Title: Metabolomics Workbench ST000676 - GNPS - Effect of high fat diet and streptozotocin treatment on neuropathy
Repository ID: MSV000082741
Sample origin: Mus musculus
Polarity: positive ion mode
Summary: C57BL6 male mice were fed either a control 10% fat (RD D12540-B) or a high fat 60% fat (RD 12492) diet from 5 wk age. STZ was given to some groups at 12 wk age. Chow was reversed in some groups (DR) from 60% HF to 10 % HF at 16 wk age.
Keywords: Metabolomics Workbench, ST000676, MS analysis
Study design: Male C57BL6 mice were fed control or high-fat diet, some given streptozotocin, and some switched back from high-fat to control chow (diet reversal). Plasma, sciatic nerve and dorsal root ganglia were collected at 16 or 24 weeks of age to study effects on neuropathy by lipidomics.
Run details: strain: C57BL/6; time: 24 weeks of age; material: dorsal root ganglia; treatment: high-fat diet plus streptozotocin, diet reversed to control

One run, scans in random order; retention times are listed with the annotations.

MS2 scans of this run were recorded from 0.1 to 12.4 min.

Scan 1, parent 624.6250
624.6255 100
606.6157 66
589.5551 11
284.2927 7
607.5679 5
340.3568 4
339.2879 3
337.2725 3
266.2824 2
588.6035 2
Tentative: Cer 40:0;O2 (C40H81NO3, [M+H]+). RT 8.6 min.

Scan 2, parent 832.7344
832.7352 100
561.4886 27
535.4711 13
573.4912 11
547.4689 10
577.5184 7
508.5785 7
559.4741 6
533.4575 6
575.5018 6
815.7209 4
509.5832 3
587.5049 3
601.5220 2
The ion is C52H98NO6+. Confidence 1.00. RT 10.0 min.

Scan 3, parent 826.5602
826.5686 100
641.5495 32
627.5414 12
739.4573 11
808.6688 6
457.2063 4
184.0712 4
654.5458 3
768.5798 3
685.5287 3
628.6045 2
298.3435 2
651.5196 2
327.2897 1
Level 3: PS 39:4 | C45H80NO10P | [M+H]+. RT 6.1 min.

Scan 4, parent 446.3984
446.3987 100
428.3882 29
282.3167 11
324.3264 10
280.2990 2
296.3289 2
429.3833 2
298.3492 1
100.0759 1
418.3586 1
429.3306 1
The ion is C29H52NO2+. Confidence 0.99. RT 5.8 min.

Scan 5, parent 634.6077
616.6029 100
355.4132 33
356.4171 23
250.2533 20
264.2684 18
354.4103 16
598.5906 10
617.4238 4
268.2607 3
C41H80NO3+; most likely C41H79NO3 as [M+H]+. No structure assigned. Confidence 0.98. RT 8.3 min.

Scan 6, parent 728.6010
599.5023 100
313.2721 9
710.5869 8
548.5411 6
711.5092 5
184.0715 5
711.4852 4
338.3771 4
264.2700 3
The ion is C42H82NO8+. Likely class: Sphingolipids. Confidence 0.97. RT 5.7 min.

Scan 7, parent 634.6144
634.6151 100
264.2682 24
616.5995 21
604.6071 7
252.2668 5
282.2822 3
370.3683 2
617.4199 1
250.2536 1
The ion is C41H80NO3+. Confidence 1.00. RT 8.0 min.

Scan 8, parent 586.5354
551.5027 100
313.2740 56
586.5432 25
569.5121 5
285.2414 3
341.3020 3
C35H72NO5+; most likely C35H68O5 as [M+NH4]+. No structure assigned. Confidence 0.99. RT 7.9 min.

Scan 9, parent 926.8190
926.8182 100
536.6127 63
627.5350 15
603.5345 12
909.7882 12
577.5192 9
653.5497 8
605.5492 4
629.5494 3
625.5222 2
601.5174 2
The ion is C59H108NO6+. Confidence 1.00. RT 10.5 min.

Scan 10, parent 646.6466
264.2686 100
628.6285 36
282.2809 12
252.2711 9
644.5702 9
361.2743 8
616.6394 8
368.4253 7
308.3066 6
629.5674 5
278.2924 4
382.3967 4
The ion is C43H84NO2+. Confidence 1.00. RT 8.6 min.

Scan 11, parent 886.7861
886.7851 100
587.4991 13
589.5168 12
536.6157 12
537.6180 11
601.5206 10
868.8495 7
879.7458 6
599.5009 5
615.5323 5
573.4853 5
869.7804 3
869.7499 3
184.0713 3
The ion is C56H104NO6+. Likely class: Glycerolipids. Confidence 0.97. RT 10.4 min.

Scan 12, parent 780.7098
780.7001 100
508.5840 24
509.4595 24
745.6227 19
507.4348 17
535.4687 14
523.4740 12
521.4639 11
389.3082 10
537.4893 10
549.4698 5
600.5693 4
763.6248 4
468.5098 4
The ion is C48H94NO6+. Likely class: Glycerolipids. Confidence 0.94. RT 10.0 min.

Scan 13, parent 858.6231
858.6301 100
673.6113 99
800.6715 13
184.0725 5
Fragments are those of a phosphatidylserine. Mass fits PS 41:2, C47H88NO10P, as [M+H]+. RT 7.5 min.

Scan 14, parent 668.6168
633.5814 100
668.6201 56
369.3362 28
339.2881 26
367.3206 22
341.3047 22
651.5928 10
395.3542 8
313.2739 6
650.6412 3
[M+NH4]+ of DG 38:1, C41H78O5 (rule-based lipid annotation). Only the total of carbons and double bonds is known. RT 8.9 min.

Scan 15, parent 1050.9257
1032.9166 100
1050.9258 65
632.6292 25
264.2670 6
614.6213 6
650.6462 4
C64H124NO9+; most likely C64H123NO9 as [M+H]+. No structure assigned. Confidence 0.94. RT 10.2 min.
Ranked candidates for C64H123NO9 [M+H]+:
  CCCCCCCCCCCCCC=CC(O)C(COC1OC(CO)C(O)C(O)C1OC(=O)CCCCCCCCCCCCCCC)NC(=O)CCCCCCCCCCCCCCCCCCCCCCC (in silico) (0.17)
  CCCCCCCCCCCCCC=CC(O)C(COC1OC(COC(=O)CCCCCCCCCCCCCCC)C(O)C(O)C1O)NC(=O)CCCCCCCCCCCCCCCCCCCCCCC (in silico) (0.07)
  not listed (0.76)

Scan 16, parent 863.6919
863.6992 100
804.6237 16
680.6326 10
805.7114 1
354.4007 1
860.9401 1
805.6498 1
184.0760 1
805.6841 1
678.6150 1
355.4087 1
C49H97N2NaO6P+; most likely C49H97N2O6P as [M+Na]+. No structure assigned. Confidence 0.95. RT 8.2 min.

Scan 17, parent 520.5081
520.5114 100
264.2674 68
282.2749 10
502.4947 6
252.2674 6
The ion is C34H66NO2+. Confidence 1.00. RT 6.9 min.

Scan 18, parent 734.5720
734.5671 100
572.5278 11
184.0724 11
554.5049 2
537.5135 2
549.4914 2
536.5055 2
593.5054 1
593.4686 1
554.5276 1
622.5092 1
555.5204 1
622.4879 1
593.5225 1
Fragments are those of a phosphatidylcholine. Mass fits PC 32:0, C40H80NO8P, as [M+H]+. RT 5.7 min.

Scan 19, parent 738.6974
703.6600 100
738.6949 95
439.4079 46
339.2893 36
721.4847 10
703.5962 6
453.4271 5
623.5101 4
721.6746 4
C46H92NO5+; most likely C46H88O5 as [M+NH4]+. No structure assigned. Confidence 0.98. RT 9.8 min.

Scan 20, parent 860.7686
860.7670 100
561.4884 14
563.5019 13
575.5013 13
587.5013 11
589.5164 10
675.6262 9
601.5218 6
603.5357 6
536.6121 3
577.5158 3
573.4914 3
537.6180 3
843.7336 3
The ion is C54H102NO6+. Confidence 1.00. RT 10.3 min.

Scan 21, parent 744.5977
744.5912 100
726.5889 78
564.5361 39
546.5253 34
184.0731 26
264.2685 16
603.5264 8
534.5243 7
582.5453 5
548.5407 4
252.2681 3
Level 4: C42H81NO9 | [M+H]+. RT 6.6 min.

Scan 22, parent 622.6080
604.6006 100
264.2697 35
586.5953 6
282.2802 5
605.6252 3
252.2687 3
The ion is C40H80NO3+. Confidence 1.00. RT 7.9 min.

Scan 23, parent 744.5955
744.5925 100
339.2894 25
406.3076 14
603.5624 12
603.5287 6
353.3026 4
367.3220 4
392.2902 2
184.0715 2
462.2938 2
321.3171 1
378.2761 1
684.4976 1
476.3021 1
C42H83NO7P+; most likely C42H82NO7P as [M+H]+. No structure assigned. Likely class: Glycerophospholipids. Confidence 0.97. RT 8.0 min.

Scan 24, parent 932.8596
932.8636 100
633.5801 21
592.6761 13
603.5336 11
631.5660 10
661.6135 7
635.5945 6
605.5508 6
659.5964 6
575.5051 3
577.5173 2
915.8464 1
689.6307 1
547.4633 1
The ion is C59H114NO6+. Likely class: Glycerolipids. Confidence 1.00. RT 11.1 min.

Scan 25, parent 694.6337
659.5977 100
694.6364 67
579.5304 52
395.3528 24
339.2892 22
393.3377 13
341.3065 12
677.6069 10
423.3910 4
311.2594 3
Lipid: DG 40:2 (C43H80O5, [M+NH4]+). RT 9.0 min.

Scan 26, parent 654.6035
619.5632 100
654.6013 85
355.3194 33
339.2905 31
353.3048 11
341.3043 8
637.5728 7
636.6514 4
Lipid: DG 37:1 (C40H76O5, [M+NH4]+). RT 8.7 min.

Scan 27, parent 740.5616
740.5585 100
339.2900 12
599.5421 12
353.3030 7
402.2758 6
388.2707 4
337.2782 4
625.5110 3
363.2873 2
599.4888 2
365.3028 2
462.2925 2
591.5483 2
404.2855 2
Tentative composition C42H79NO7P+. RT 7.1 min.

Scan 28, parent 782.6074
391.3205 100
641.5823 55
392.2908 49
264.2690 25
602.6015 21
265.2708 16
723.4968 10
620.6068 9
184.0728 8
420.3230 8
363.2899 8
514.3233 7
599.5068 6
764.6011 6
The ion is C45H85NO7P+. Confidence 0.97. RT 8.1 min.

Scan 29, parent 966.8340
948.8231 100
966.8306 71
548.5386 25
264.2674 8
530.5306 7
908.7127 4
C58H112NO9+; most likely C58H111NO9 as [M+H]+. No structure assigned. Confidence 0.97. RT 9.3 min.
Ranked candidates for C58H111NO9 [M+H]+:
  CCCCCCCCCCCCCC=CC(O)C(COC1OC(CO)C(O)C(O)C1OC(=O)CCCCCCCCCCCCCCC)NC(=O)CCCCCCCCCCCCCCCCC (in silico) (0.17)
  CCCCCCCCCCCCCC=CC(O)C(COC1OC(COC(=O)CCCCCCCCCCCCCCC)C(O)C(O)C1O)NC(=O)CCCCCCCCCCCCCCCCC (in silico) (0.03)
  not listed (0.80)

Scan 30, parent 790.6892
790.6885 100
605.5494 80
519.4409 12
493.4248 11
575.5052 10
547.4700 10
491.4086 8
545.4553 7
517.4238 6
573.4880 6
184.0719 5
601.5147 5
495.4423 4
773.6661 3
C49H92NO6+; most likely C49H88O6 as [M+NH4]+. No structure assigned. Confidence 0.98. RT 9.6 min.

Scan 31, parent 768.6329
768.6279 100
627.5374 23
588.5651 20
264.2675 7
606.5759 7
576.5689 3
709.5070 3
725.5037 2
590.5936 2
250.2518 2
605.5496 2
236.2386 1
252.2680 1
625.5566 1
C45H86NO8+; most likely C45H85NO8 as [M+H]+. No structure assigned. Confidence 0.93. RT 7.5 min.

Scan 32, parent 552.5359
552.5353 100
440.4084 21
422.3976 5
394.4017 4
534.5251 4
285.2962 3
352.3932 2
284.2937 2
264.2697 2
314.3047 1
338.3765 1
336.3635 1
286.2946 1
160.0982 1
The ion is C35H70NO3+. Confidence 0.99. RT 9.0 min.
